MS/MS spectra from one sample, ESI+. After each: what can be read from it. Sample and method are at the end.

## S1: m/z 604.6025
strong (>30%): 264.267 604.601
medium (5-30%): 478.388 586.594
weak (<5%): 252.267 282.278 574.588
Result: The ion is C40H78NO2+. Class: Sphingolipids. Estimated probability 1.00. RT = 8.5 min.
Peak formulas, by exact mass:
604.601 C40H78NO2+ (precursor)
586.594 C40H76NO+ loss of H2O
282.278 C18H36NO+
264.267 C18H34N+

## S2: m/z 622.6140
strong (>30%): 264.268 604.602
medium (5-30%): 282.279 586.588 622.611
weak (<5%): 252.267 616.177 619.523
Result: Head-group and chain ions give ceramide: Cer 18:1;O2/22:0, C40H79NO3, [M+H]+. RT = 8.5 min.
Peak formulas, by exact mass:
622.611 C40H80NO3+ (precursor)
604.602 C40H78NO2+ loss of H2O
282.279 C18H36NO+
264.268 C18H34N+

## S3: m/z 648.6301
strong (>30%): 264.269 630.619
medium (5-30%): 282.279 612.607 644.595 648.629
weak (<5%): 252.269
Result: Fragments are those of a ceramide. Mass fits Cer 18:1;O2/24:1, C42H81NO3, as [M+H]+. Double-bond positions are not determined. RT = 8.5 min.
Peak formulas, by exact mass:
648.629 C42H82NO3+ (precursor)
630.619 C42H80NO2+ loss of H2O
612.607 C42H78NO+ loss of 2 H2O
282.279 C18H36NO+
264.269 C18H34N+

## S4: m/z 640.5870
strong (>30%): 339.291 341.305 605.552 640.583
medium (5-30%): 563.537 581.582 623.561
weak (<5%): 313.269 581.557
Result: Fragments are those of a diacylglycerol. Mass fits DG 18:0_18:1, C39H74O5, as [M+NH4]+. RT = 8.5 min.
Peak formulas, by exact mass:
640.583 C39H78NO5+ (precursor)
623.561 C39H75O5+ loss of NH3
605.552 C39H73O4+ loss of H2O + NH3
341.305 C21H41O3+
339.291 C21H39O3+

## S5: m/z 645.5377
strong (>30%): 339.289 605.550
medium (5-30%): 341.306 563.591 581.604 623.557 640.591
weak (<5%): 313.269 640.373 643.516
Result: C39H74NaO5+; most likely C39H74O5 as [M+Na]+. No structure assigned. Class: Glycerolipids. Estimated probability 0.96. RT = 8.5 min.
Peak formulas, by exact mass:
341.306 C21H41O3+

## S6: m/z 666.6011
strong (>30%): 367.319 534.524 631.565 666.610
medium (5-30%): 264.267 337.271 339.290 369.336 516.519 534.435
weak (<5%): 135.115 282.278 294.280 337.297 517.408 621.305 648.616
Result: Formula only (level 4): ion C41H80NO5+; adduct uncertain. RT = 8.6 min.
Peak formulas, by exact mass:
666.610 C41H80NO5+ (precursor)
631.565 C41H75O4+ loss of H2O + NH3
534.524 C35H68NO2+
369.336 C23H45O3+
367.319 C23H43O3+
339.290 C21H39O3+

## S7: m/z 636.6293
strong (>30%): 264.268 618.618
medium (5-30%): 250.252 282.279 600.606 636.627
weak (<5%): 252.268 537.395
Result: Lipid: Cer 18:1;O2/23:0 (C41H81NO3, [M+H]+). RT = 8.8 min.
Peak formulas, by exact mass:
636.627 C41H82NO3+ (precursor)
618.618 C41H80NO2+ loss of H2O
600.606 C41H78NO+ loss of 2 H2O
282.279 C18H36NO+
264.268 C18H34N+
250.252 C17H32N+

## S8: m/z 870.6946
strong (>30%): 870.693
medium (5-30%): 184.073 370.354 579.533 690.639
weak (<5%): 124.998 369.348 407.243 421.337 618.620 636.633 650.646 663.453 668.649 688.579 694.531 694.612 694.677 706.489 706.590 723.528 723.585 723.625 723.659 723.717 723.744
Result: PC 42:2, C50H96NO8P, [M+H]+; phosphatidylcholine by its class-specific fragments. Sum composition; the individual chains are not resolved. RT = 8.8 min.
Peak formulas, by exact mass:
870.693 C50H97NO8P+ (precursor)
723.585 C47H80O3P+
706.590 C43H81NO4P+
694.531 C41H75O6P+•
690.639 C44H84NO4+
650.646 C42H84NO3+
618.620 C41H80NO2+
579.533 C37H71O4+
184.073 C5H15NO4P+

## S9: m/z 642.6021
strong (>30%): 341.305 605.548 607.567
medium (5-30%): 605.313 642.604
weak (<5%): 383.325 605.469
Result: Level 3: DG 18:0_18:0 | C39H76O5 | [M+NH4]+. Branching and the place of the chain on the backbone are not determined. RT = 8.9 min.
Peak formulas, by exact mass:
642.604 C39H80NO5+ (precursor)
607.567 C39H75O4+ loss of H2O + NH3
341.305 C21H41O3+

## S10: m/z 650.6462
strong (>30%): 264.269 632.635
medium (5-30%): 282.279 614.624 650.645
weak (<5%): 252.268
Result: [M+H]+ of Cer 18:1;O2/24:0, C42H83NO3 (rule-based lipid annotation). Double-bond positions are not determined. RT = 8.9 min.
Peak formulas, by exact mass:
650.645 C42H84NO3+ (precursor)
632.635 C42H82NO2+ loss of H2O
614.624 C42H80NO+ loss of 2 H2O
282.279 C18H36NO+
264.269 C18H34N+

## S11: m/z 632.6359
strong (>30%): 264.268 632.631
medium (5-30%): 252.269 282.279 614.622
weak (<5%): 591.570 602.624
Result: The ion is C42H82NO2+. Class: Sphingolipids. Estimated probability 1.00. RT = 9.0 min.
Peak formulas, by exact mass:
632.631 C42H82NO2+ (precursor)
614.622 C42H80NO+ loss of H2O
602.624 C41H80NO+ loss of CH2O
282.279 C18H36NO+
264.268 C18H34N+
252.269 C17H34N+

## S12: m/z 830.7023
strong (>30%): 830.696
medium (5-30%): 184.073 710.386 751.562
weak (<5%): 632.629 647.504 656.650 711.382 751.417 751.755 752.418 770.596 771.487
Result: Lipid: PC O-40:1 (C48H96NO7P, [M+H]+). RT = 9.0 min.
Peak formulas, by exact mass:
830.696 C48H97NO7P+ (precursor)
647.504 C36H72O7P+
184.073 C5H15NO4P+

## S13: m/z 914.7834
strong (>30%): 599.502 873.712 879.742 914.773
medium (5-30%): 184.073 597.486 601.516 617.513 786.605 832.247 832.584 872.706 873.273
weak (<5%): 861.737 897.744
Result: C57H104NO7+; most likely C57H100O7 as [M+NH4]+. No structure assigned. Class: Glycerolipids. Estimated probability 0.94. RT = 9.1 min.
Peak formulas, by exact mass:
914.773 C57H104NO7+ (precursor)
879.742 C57H99O6+ loss of H2O + NH3
617.513 C39H69O5+
601.516 C39H69O4+
599.502 C39H67O4+
597.486 C39H65O4+
184.073 C9H12O4+•

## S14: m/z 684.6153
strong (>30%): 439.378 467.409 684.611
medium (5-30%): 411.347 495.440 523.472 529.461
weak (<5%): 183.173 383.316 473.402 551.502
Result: Lipid: TG 38:0 (C41H78O6, [M+NH4]+). Only the total of carbons and double bonds is known. RT = 9.2 min.
Peak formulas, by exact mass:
684.611 C41H82NO6+ (precursor)
551.502 C35H67O4+
523.472 C33H63O4+
495.440 C31H59O4+
467.409 C29H55O4+
439.378 C27H51O4+
411.347 C25H47O4+
383.316 C23H43O4+

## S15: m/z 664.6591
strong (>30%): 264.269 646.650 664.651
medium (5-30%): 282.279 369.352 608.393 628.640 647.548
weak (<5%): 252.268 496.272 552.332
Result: [M+H]+ of Cer 18:1;O2/25:0, C43H85NO3 (rule-based lipid annotation). Double-bond positions are not determined. RT = 9.2 min.
Peak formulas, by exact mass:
646.650 C43H84NO2+ loss of H2O
628.640 C43H82NO+ loss of 2 H2O
282.279 C18H36NO+
264.269 C18H34N+

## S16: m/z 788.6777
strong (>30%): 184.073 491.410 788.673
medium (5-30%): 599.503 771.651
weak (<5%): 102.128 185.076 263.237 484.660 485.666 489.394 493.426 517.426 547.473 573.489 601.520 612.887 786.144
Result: triacylglycerol; TG 46:4; C49H86O6; [M+NH4]+. Only the total of carbons and double bonds is known. RT = 9.4 min.
Peak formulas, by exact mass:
788.673 C49H90NO6+ (precursor)
771.651 C49H87O6+ loss of NH3
601.520 C39H69O4+
599.503 C39H67O4+
573.489 C37H65O4+
517.426 C33H57O4+
493.426 C31H57O4+
491.410 C31H55O4+
489.394 C31H53O4+

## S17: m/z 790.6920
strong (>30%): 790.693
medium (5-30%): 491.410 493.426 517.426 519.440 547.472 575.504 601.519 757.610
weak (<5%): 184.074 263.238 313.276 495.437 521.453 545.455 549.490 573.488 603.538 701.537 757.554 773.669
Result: Level 3: TG 46:3 | C49H88O6 | [M+NH4]+. Sum composition; the individual chains are not resolved. RT = 9.7 min.
Peak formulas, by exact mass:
790.693 C49H92NO6+ (precursor)
773.669 C49H89O6+ loss of NH3
603.538 C39H71O4+
601.519 C39H69O4+
575.504 C37H67O4+
573.488 C37H65O4+
549.490 C35H65O4+
547.472 C35H63O4+
545.455 C35H61O4+
519.440 C33H59O4+
517.426 C33H57O4+
493.426 C31H57O4+
491.410 C31H55O4+

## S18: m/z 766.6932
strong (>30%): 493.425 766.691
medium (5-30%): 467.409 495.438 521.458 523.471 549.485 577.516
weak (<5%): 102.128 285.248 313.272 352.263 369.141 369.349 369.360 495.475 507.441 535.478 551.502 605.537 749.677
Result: Level 3: TG 44:1 | C47H88O6 | [M+NH4]+. Only the total of carbons and double bonds is known. RT = 9.9 min.
Peak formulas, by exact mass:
766.691 C47H92NO6+ (precursor)
577.516 C37H69O4+
551.502 C35H67O4+
523.471 C33H63O4+
521.458 C33H61O4+
507.441 C32H59O4+
495.475 C32H63O3+
493.425 C31H57O4+
467.409 C29H55O4+
102.128 C6H16N+

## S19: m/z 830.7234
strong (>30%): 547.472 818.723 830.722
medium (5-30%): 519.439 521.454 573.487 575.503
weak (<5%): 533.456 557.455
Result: The ion is C52H96NO6+. Class: Glycerolipids. Estimated probability 0.98. RT = 9.9 min.
Peak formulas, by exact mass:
830.722 C52H96NO6+ (precursor)
575.503 C37H67O4+
573.487 C37H65O4+
547.472 C35H63O4+
521.454 C33H61O4+
519.439 C33H59O4+

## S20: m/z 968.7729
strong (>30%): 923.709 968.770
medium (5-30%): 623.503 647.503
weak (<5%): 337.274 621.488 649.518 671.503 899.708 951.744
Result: Level 3: TG 60:12 | C63H98O6 | [M+NH4]+. Sum composition; the individual chains are not resolved. RT = 9.9 min.
Peak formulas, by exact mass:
968.770 C63H102NO6+ (precursor)
951.744 C63H99O6+ loss of NH3
923.709 C61H95O6+ loss of C2H7N
899.708 C59H95O6+ loss of C4H7N
671.503 C45H67O4+
647.503 C43H67O4+
623.503 C41H67O4+
621.488 C41H65O4+
337.274 C21H37O3+

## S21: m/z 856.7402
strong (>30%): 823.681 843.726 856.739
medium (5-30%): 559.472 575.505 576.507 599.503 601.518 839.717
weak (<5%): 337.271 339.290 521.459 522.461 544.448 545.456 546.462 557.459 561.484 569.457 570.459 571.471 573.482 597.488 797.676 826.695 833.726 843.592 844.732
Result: triacylglycerol; TG 51:5; C54H94O6; [M+NH4]+. Sum composition; the individual chains are not resolved. RT = 9.9 min.
Peak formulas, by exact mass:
856.739 C54H98NO6+ (precursor)
839.717 C54H95O6+ loss of NH3
601.518 C39H69O4+
599.503 C39H67O4+
597.488 C39H65O4+
575.505 C37H67O4+
571.471 C37H63O4+
569.457 C37H61O4+
559.472 C36H63O4+
557.459 C36H61O4+

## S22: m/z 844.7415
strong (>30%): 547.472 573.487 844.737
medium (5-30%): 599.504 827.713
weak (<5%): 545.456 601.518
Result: triacylglycerol; TG 50:4; C53H94O6; [M+NH4]+. Sum composition; the individual chains are not resolved. RT = 10.0 min.
Peak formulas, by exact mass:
844.737 C53H98NO6+ (precursor)
827.713 C53H95O6+ loss of NH3
601.518 C39H69O4+
599.504 C39H67O4+
573.487 C37H65O4+
547.472 C35H63O4+
545.456 C35H61O4+

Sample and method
Sample origin: Mus musculus
Preparation in this study: Plasma from 10-month-old offspring analysed by untargeted QTOF LC-MS; pooled plasma, experiment pool and lipid standard runs included.
Time: 10 months
Treatment: maternal control diet, no BPA
Material: plasma
Project: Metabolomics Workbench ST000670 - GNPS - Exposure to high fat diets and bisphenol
Tags: Metabolomics Workbench, ST000670, MS analysis
